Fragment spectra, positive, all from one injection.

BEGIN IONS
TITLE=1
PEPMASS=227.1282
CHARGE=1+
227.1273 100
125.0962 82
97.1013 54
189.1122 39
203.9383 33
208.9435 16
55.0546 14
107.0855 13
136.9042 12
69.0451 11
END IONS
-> Composition C12H19O4+; not identified further. Confidence 0.99. tR 181 s.
Peaks:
- 55.0546 C4H7+ (loss of C8H12O4)
- 97.1013 C7H13+ (loss of C5H6O4)
- 107.0855 C8H11+ (loss of C4H8O4)
- 125.0962 C8H13O+ (loss of C4H6O3)
- 189.1122 C9H17O4+ (loss of C3H2)
- 227.1273 C12H19O4+ precursor

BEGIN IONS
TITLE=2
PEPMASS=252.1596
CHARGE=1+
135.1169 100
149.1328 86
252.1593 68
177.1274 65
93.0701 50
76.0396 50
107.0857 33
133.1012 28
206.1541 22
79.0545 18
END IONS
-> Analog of *N=CC(=O)O with * = one 8:1 acyl chain; mass difference +54.0470, +C4H6. That gives C14H21NO3 ([M+H]+). The scaffold is a hypothesis. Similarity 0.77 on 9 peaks. tR 199 s.
Peaks:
- 76.0396 C2H6NO2+ (loss of C12H16O)
- 79.0545 C6H7+ (loss of C8H15NO3)
- 93.0701 C7H9+ (loss of C7H13NO3)
- 107.0857 C8H11+ (loss of C6H11NO3)
- 133.1012 C10H13+ (loss of C4H9NO3)
- 135.1169 C10H15+ (loss of C4H7NO3)
- 149.1328 C11H17+ (loss of C3H5NO3)
- 177.1274 C12H17O+ (loss of C2H5NO2)
- 206.1541 C13H20NO+ (loss of CH2O2)
- 252.1593 C14H22NO3+ precursor

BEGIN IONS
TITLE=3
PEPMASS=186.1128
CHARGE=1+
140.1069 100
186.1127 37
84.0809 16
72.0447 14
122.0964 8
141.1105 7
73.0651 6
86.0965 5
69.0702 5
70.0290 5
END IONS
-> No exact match. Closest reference: 2-methyl-2-(piperidin-1-yl)propanoic acid, CC(C)(C(=O)O)N1CCCCC1 ([M+H]+ 172.1332), shifted by +13.9793 (+O -H2). Likely C9H15NO3, observed as [M+H]+. The scaffold is a hypothesis. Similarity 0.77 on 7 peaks. tR 154 s.
Peaks:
- 69.0702 C5H9+ (loss of C4H7NO3)
- 70.0290 C3H4NO+ (loss of C6H12O2)
- 72.0447 C3H6NO+ (loss of C6H10O2)
- 84.0809 C5H10N+ (loss of C4H6O3)
- 86.0965 C5H12N+ (loss of C4H4O3)
- 140.1069 C8H14NO+ (loss of CH2O2)
- 186.1127 C9H16NO3+ precursor

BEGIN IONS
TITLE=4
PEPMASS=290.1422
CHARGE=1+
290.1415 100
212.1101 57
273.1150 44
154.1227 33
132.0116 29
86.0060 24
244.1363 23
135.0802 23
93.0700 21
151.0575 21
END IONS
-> C13H24NO4S+; most likely C13H23NO4S as [M+H]+. No structure assigned. Likely class: Carboxylic acids and derivatives. Confidence 0.97. tR 205 s.
Peaks:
- 86.0060 C3H4NS+
- 93.0700 C7H9+ (loss of C6H15NO4S)
- 132.0116 C4H6NO2S+ (loss of C9H18O2)
- 135.0802 C9H11O+ (loss of C4H13NO3S)
- 151.0575 C9H11S+ (loss of C4H13NO4)
- 154.1227 C9H16NO+ (loss of C4H8O3S)
- 212.1101 C11H18NOS+ (loss of C2H6O3)
- 244.1363 C12H22NO2S+ (loss of CH2O2)
- 273.1150 C13H21O4S+ (loss of NH3)
- 290.1415 C13H24NO4S+ precursor
Structure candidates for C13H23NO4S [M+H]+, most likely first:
- COC(=O)CCCCCCCC1NC(C(=O)O)CS1 (in silico) (19%)
- something else (81%)

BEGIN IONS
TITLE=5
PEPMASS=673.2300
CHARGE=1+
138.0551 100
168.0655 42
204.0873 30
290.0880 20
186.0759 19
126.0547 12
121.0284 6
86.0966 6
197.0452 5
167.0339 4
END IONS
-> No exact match. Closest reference: 6'-SLN, CC(=O)NC1C(O)OC(CO)C(OC2OC(COC3(C(=O)O)CC(O)C(NC(C)=O)C(C(O)C(O)CO)O3)C(O)C(O)C2O)C1O ([M+H-H2O]+ 657.2349), shifted by +15.9949 (+O). That gives C25H41N2O19+. Most simply an extra oxygen (hydroxylated or oxidized form), position undetermined. tR 302 s.
Peaks:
- 121.0284 C7H5O2+
- 126.0547 C6H8NO2+
- 138.0551 C7H8NO2+
- 167.0339 C8H7O4+
- 168.0655 C8H10NO3+
- 186.0759 C8H12NO4+
- 197.0452 C9H9O5+
- 204.0873 C8H14NO5+
- 290.0880 C11H16NO8+

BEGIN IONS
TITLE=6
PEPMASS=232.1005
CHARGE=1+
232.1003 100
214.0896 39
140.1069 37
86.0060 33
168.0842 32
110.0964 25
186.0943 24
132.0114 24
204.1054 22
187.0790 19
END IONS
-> Best ion formula, uncertain: C10H18NO3S+. Confidence 0.66. tR 209 s.
Peaks:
- 86.0060 C3H4NS+ (loss of C7H14O3)
- 110.0964 C7H12N+ (loss of C3H6O3S)
- 132.0114 C4H6NO2S+ (loss of C6H12O)
- 140.1069 C8H14NO+ (loss of C2H4O2S)
- 168.0842 C9H14NS+ (loss of CH2O2 + H2O)
- 186.0943 C9H16NOS+ (loss of CH2O2)
- 187.0790 C9H15O2S+ (loss of CH3NO)
- 204.1054 C9H18NO2S+ (loss of CO)
- 214.0896 C10H16NO2S+ (loss of H2O)
- 232.1003 C10H18NO3S+ precursor
Structure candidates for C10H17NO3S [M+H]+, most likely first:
- CCCCCC(=O)C1NC(C(=O)O)CS1 (in silico) (17%)
- something else (83%)

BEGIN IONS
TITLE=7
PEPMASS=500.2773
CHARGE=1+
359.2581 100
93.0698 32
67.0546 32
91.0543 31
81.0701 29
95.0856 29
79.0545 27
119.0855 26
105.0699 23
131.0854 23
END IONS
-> Lipid: LPE 20:5 (C25H42NO7P, [M+H]+). tR 338 s.
Peaks:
- 67.0546 C5H7+
- 79.0545 C6H7+
- 81.0701 C6H9+
- 91.0543 C7H7+
- 93.0698 C7H9+
- 95.0856 C7H11+
- 105.0699 C8H9+
- 119.0855 C9H11+
- 131.0854 C10H11+
- 359.2581 C23H35O3+ (loss of C2H8NO4P)

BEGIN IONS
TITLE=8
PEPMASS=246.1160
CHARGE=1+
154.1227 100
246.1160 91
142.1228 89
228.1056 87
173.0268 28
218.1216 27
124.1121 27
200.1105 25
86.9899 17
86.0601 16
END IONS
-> Composition C11H20NO3S+; not identified further. Likely class: Carboxylic acids and derivatives. Confidence 0.98. tR 227 s.
Peaks:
- 86.0601 C4H8NO+ (loss of C7H12O2S)
- 86.9899 C3H3OS+ (loss of C8H17NO2)
- 124.1121 C8H14N+ (loss of C3H6O3S)
- 142.1228 C8H16NO+ (loss of C3H4O2S)
- 154.1227 C9H16NO+ (loss of C2H4O2S)
- 173.0268 C7H9O3S+ (loss of C4H11N)
- 200.1105 C10H18NOS+ (loss of CH2O2)
- 218.1216 C10H20NO2S+ (loss of CO)
- 228.1056 C11H18NO2S+ (loss of H2O)
- 246.1160 C11H20NO3S+ precursor

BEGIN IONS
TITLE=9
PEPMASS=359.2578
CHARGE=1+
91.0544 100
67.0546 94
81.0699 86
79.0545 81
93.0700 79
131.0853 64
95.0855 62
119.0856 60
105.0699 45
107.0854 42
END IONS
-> Composition C23H35O3+; not identified further. Confidence 1.00. tR 339 s.
Peaks:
- 67.0546 C5H7+
- 79.0545 C6H7+
- 81.0699 C6H9+
- 91.0544 C7H7+
- 93.0700 C7H9+
- 95.0855 C7H11+
- 105.0699 C8H9+
- 107.0854 C8H11+
- 119.0856 C9H11+
- 131.0853 C10H11+

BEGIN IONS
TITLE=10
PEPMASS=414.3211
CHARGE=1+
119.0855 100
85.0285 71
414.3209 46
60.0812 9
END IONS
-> CAR 16:1;O, C23H43NO5, [M+H]+; acylcarnitine by its class-specific fragments. Only the carbons, unsaturation and extra oxygens of the chain are known. tR 337 s.
Peaks:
- 60.0812 C3H10N+
- 85.0285 C4H5O2+
- 119.0855 C9H11+
- 414.3209 C23H44NO5+ precursor

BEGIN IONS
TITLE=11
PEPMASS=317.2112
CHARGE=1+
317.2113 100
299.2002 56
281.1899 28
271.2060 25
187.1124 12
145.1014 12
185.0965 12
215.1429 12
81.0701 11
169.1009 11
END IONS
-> Composition C20H29O3+; not identified further. Confidence 1.00. tR 271 s.
Peaks:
- 81.0701 C6H9+
- 145.1014 C11H13+ (loss of C9H16O3)
- 169.1009 C13H13+ (loss of C7H16O3)
- 185.0965 C13H13O+ (loss of C7H16O2)
- 187.1124 C13H15O+ (loss of C7H14O2)
- 215.1429 C15H19O+ (loss of C5H10O2)
- 271.2060 C19H27O+ (loss of CH2O2)
- 281.1899 C20H25O+ (loss of 2 H2O)
- 299.2002 C20H27O2+ (loss of H2O)
- 317.2113 C20H29O3+ precursor

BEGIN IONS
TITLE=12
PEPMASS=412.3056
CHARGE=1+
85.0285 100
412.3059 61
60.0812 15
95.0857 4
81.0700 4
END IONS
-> Lipid: CAR 16:2;O (C23H41NO5, [M+H]+). tR 317 s.
Peaks:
- 60.0812 C3H10N+
- 81.0700 C6H9+
- 85.0285 C4H5O2+
- 95.0857 C7H11+
- 412.3059 C23H42NO5+ precursor

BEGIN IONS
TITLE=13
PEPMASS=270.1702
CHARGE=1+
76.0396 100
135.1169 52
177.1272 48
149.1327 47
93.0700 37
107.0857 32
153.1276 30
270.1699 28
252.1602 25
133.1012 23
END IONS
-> C14H24NO4+; most likely C14H23NO4 as [M+H]+. No structure assigned. Likely class: Carboxylic acids and derivatives. Confidence 0.70. tR 199 s.
Peaks:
- 76.0396 C2H6NO2+ (loss of C12H18O2)
- 93.0700 C7H9+ (loss of C7H15NO4)
- 107.0857 C8H11+ (loss of C6H13NO4)
- 133.1012 C10H13+ (loss of C4H11NO4)
- 135.1169 C10H15+ (loss of C4H9NO4)
- 149.1327 C11H17+ (loss of C3H7NO4)
- 153.1276 C10H17O+ (loss of C4H7NO3)
- 177.1272 C12H17O+ (loss of C2H7NO3)
- 252.1602 C14H22NO3+ (loss of H2O)
- 270.1699 C14H24NO4+ precursor
Structure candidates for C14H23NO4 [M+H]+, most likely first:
- CCCCCC1C(=O)CCC1CC(=O)NCC(=O)O (in silico) (12%)
- something else (88%)

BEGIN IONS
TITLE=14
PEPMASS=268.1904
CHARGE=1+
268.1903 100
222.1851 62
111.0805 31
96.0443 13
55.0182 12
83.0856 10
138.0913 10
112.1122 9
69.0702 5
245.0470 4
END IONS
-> C15H26NO3+; most likely C15H25NO3 as [M+H]+. No structure assigned. Likely class: Carboxylic acids and derivatives. Confidence 0.85. tR 328 s.
Peaks:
- 55.0182 C3H3O+
- 69.0702 C5H9+ (loss of C10H17NO3)
- 83.0856 C6H11+ (loss of C9H15NO3)
- 96.0443 C5H6NO+ (loss of C10H20O2)
- 111.0805 C7H11O+ (loss of C8H15NO2)
- 112.1122 C7H14N+ (loss of C8H12O3)
- 138.0913 C8H12NO+ (loss of C7H14O2)
- 222.1851 C14H24NO+ (loss of CH2O2)
- 268.1903 C15H26NO3+ precursor

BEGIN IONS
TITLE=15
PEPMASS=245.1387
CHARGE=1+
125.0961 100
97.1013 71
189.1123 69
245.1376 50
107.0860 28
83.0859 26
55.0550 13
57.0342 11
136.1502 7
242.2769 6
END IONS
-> Composition C12H21O5+; not identified further. Confidence 1.00. tR 182 s.
Peaks:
- 55.0550 C4H7+ (loss of C8H14O5)
- 57.0342 C3H5O+ (loss of C9H16O4)
- 83.0859 C6H11+ (loss of C6H10O5)
- 97.1013 C7H13+ (loss of C5H8O5)
- 107.0860 C8H11+ (loss of C4H10O5)
- 125.0961 C8H13O+ (loss of C4H8O4)
- 189.1123 C9H17O4+ (loss of C3H4O)
- 245.1376 C12H21O5+ precursor

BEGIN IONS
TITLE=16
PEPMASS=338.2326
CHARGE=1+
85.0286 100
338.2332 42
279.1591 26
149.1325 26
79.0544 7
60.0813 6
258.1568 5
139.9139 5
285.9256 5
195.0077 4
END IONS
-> acylcarnitine; CAR 12:3; C19H31NO4; [M+H]+. tR 257 s.
Peaks:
- 60.0813 C3H10N+
- 79.0544 C6H7+
- 85.0286 C4H5O2+
- 149.1325 C11H17+ (loss of C8H15NO4)
- 279.1591 C16H23O4+ (loss of C3H9N)
- 338.2332 C19H32NO4+ precursor

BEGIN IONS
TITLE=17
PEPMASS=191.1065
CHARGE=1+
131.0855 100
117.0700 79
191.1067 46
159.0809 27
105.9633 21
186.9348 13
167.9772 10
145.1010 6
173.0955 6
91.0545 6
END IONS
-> Composition C12H15O2+; not identified further. Confidence 1.00. tR 211 s.
Peaks:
- 91.0545 C7H7+ (loss of C5H8O2)
- 117.0700 C9H9+ (loss of C3H6O2)
- 131.0855 C10H11+ (loss of C2H4O2)
- 145.1010 C11H13+ (loss of CH2O2)
- 159.0809 C11H11O+ (loss of CH4O)
- 173.0955 C12H13O+ (loss of H2O)
- 191.1067 C12H15O2+ precursor

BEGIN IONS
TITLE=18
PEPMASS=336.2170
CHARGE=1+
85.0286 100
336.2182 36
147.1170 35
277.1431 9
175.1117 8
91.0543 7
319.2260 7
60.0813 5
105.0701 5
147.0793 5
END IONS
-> Composition C19H30NO4+; not identified further. Likely class: Fatty Acyls. Confidence 1.00. tR 240 s.
Peaks:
- 60.0813 C3H10N+
- 85.0286 C4H5O2+
- 91.0543 C7H7+
- 105.0701 C8H9+
- 147.1170 C11H15+ (loss of C8H15NO4)
- 175.1117 C12H15O+ (loss of C7H15NO3)
- 277.1431 C16H21O4+ (loss of C3H9N)
- 336.2182 C19H30NO4+ precursor

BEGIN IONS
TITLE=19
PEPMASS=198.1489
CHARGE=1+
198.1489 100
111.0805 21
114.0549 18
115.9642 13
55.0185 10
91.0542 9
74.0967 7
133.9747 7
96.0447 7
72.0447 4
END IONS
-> Composition C11H20NO2+; not identified further. Confidence 0.97. tR 234 s.
Peaks:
- 55.0185 C3H3O+ (loss of C8H17NO)
- 72.0447 C3H6NO+ (loss of C8H14O)
- 74.0967 C4H12N+ (loss of C7H8O2)
- 91.0542 C7H7+ (loss of C4H13NO2)
- 96.0447 C5H6NO+ (loss of C6H14O)
- 111.0805 C7H11O+ (loss of C4H9NO)
- 114.0549 C5H8NO2+ (loss of C6H12)
- 198.1489 C11H20NO2+ precursor
Structure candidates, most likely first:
- 1-morpholin-4-ylhept-2-en-1-one, CCCCC=CC(=O)N1CCOCC1 as [M+H]+ (36%)
- Hexaminolevulinate, CCCCCCOC(=O)CCC(=O)CN as [M+H-H2O]+ (7%)
- something else (57%)

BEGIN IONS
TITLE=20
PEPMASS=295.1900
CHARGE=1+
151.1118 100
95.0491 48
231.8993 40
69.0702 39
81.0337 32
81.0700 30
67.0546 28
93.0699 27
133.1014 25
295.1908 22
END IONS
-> Composition C17H27O4+; not identified further. Confidence 0.99. tR 322 s.
Peaks:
- 67.0546 C5H7+
- 69.0702 C5H9+
- 81.0337 C5H5O+
- 81.0700 C6H9+
- 93.0699 C7H9+
- 95.0491 C6H7O+
- 133.1014 C10H13+ (loss of C7H14O4)
- 151.1118 C10H15O+ (loss of C7H12O3)
- 295.1908 C17H27O4+ precursor

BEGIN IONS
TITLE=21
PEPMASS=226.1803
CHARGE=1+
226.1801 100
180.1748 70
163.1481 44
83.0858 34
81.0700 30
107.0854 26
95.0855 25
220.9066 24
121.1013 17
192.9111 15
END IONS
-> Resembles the [M+H-H2O]+ spectrum of FA 13:1;O2 (m/z 227.1642); the precursor differs by +HN -O. That gives C13H24NO2+. The link is tentative. tR 259 s.
Peaks:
- 81.0700 C6H9+ (loss of C7H15NO2)
- 83.0858 C6H11+ (loss of C7H13NO2)
- 95.0855 C7H11+ (loss of C6H13NO2)
- 107.0854 C8H11+ (loss of C5H13NO2)
- 121.1013 C9H13+ (loss of C4H11NO2)
- 163.1481 C12H19+ (loss of CH5NO2)
- 180.1748 C12H22N+ (loss of CH2O2)
- 226.1801 C13H24NO2+ precursor

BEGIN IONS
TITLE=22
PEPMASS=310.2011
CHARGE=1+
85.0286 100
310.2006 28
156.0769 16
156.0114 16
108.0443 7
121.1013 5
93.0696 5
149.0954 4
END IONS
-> Composition C17H28NO4+; not identified further. Likely class: Fatty Acyls. Confidence 0.94. tR 233 s.
Peaks:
- 85.0286 C4H5O2+
- 93.0696 C7H9+
- 108.0443 C6H6NO+
- 121.1013 C9H13+ (loss of C8H15NO4)
- 149.0954 C10H13O+ (loss of C7H15NO3)
- 310.2006 C17H28NO4+ precursor

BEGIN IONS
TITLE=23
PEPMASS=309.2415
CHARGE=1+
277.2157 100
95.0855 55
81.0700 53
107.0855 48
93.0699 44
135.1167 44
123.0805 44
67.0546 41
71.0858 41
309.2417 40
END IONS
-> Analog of FA 18:3;O; mass difference +14.0157, +CH2. Formula C19H32O3, [M+H]+. Probably one more CH2 (methylated form or homolog); the site is not known. The scaffold is a hypothesis. tR 307 s.
Peaks:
- 67.0546 C5H7+
- 71.0858 C5H11+
- 81.0700 C6H9+
- 93.0699 C7H9+
- 95.0855 C7H11+
- 107.0855 C8H11+
- 123.0805 C8H11O+ (loss of C11H22O2)
- 135.1167 C10H15+ (loss of C9H18O3)
- 277.2157 C18H29O2+ (loss of CH4O)
- 309.2417 C19H33O3+ precursor

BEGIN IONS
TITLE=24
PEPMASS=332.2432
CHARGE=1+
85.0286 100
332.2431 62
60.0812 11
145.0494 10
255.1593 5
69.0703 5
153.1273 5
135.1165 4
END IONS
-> [M+H]+ of CAR 10:0;O, C17H33NO5 (rule-based lipid annotation). tR 237 s.
Peaks:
- 60.0812 C3H10N+
- 69.0703 C5H9+
- 85.0286 C4H5O2+
- 135.1165 C10H15+ (loss of C7H19NO5)
- 145.0494 C6H9O4+ (loss of C11H25NO)
- 153.1273 C10H17O+ (loss of C7H17NO4)
- 255.1593 C14H23O4+ (loss of C3H11NO)
- 332.2431 C17H34NO5+ precursor

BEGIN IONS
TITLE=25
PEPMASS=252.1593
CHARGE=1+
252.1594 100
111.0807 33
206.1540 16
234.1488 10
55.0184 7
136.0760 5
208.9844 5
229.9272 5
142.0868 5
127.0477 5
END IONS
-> Composition C14H22NO3+; not identified further. Confidence 0.99. tR 256 s.
Peaks:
- 55.0184 C3H3O+ (loss of C11H19NO2)
- 111.0807 C7H11O+ (loss of C7H11NO2)
- 136.0760 C8H10NO+ (loss of C6H12O2)
- 142.0868 C7H12NO2+ (loss of C7H10O)
- 206.1540 C13H20NO+ (loss of CH2O2)
- 234.1488 C14H20NO2+ (loss of H2O)
- 252.1594 C14H22NO3+ precursor

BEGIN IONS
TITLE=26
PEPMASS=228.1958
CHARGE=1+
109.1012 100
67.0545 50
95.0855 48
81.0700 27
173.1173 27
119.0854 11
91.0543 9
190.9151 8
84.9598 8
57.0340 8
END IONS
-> Composition C13H26NO2+; not identified further. Confidence 1.00. tR 284 s.
Peaks:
- 57.0340 C3H5O+ (loss of C10H21NO)
- 67.0545 C5H7+ (loss of C8H19NO2)
- 81.0700 C6H9+ (loss of C7H17NO2)
- 91.0543 C7H7+ (loss of C6H19NO2)
- 95.0855 C7H11+ (loss of C6H15NO2)
- 109.1012 C8H13+ (loss of C5H13NO2)
- 119.0854 C9H11+ (loss of C4H15NO2)

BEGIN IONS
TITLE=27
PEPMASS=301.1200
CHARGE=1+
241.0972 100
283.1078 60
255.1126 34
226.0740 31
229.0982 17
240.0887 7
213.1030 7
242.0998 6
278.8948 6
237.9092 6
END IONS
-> C16H17N2O4+; most likely C16H16N2O4 as [M+H]+. No structure assigned. Confidence 0.92. tR 213 s.
Peaks:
- 213.1030 C13H13N2O+ (loss of C3H4O3)
- 226.0740 C13H10N2O2+•
- 229.0982 C13H13N2O2+ (loss of C3H4O2)
- 241.0972 C14H13N2O2+ (loss of C2H4O2)
- 255.1126 C15H15N2O2+ (loss of CH2O2)
- 283.1078 C16H15N2O3+ (loss of H2O)
Structure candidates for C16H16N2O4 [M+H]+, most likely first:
- C=CC1=C(C)C(=CC2=NC(=O)C(CCC(=O)O)=C2C)NC1=O (16%)
- something else (84%)

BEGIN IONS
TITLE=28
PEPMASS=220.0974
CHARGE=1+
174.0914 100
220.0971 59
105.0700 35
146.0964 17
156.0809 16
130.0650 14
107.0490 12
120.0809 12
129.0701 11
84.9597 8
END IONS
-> Composition C12H14NO3+; not identified further. Likely class: Carboxylic acids and derivatives. Confidence 0.99. tR 172 s.
Peaks:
- 105.0700 C8H9+ (loss of C4H5NO3)
- 107.0490 C7H7O+ (loss of C5H7NO2)
- 120.0809 C8H10N+ (loss of C4H4O3)
- 129.0701 C10H9+ (loss of C2H5NO3)
- 130.0650 C9H8N+ (loss of C3H6O3)
- 146.0964 C10H12N+ (loss of C2H2O3)
- 156.0809 C11H10N+ (loss of CH2O2 + H2O)
- 174.0914 C11H12NO+ (loss of CH2O2)
- 220.0971 C12H14NO3+ precursor

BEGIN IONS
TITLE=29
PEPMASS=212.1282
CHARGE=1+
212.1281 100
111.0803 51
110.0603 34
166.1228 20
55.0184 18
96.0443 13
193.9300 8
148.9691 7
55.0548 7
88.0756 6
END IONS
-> Composition C11H18NO3+; not identified further. Likely class: Carboxylic acids and derivatives. Confidence 0.99. tR 243 s.
Peaks:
- 55.0184 C3H3O+ (loss of C8H15NO2)
- 55.0548 C4H7+ (loss of C7H11NO3)
- 88.0756 C4H10NO+ (loss of C7H8O2)
- 96.0443 C5H6NO+ (loss of C6H12O2)
- 110.0603 C6H8NO+ (loss of C5H10O2)
- 111.0803 C7H11O+ (loss of C4H7NO2)
- 166.1228 C10H16NO+ (loss of CH2O2)
- 212.1281 C11H18NO3+ precursor

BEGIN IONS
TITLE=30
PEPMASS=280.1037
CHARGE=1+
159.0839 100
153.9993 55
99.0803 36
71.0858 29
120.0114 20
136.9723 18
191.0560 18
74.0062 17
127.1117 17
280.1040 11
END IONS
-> C11H22NO3S2+; most likely C11H21NO3S2 as [M+H]+. No structure assigned. Likely class: Carboxylic acids and derivatives. Confidence 0.99. tR 206 s.
Peaks:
- 71.0858 C5H11+
- 74.0062 C2H4NS+
- 99.0803 C6H11O+ (loss of C5H11NO2S2)
- 120.0114 C3H6NO2S+ (loss of C8H16OS)
- 127.1117 C8H15O+ (loss of C3H7NO2S2)
- 136.9723 C3H5O2S2+ (loss of C8H17NO)
- 153.9993 C3H8NO2S2+ (loss of C8H14O)
- 159.0839 C8H15OS+ (loss of C3H7NO2S)
- 191.0560 C8H15OS2+ (loss of C3H7NO2)
- 280.1040 C11H22NO3S2+ precursor
Structure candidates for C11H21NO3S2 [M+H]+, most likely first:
- CCCCCC(=O)CCSSCC(N)C(=O)O (in silico) (22%)
- something else (78%)

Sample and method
Sample origin: Mus musculus
Instrument: Q Exactive
Extract: methanol-water (1:1)
Sex: female
Material: kidney
Method: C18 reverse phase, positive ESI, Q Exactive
Project: ABX 3D Mouse Plates 17-21
MassIVE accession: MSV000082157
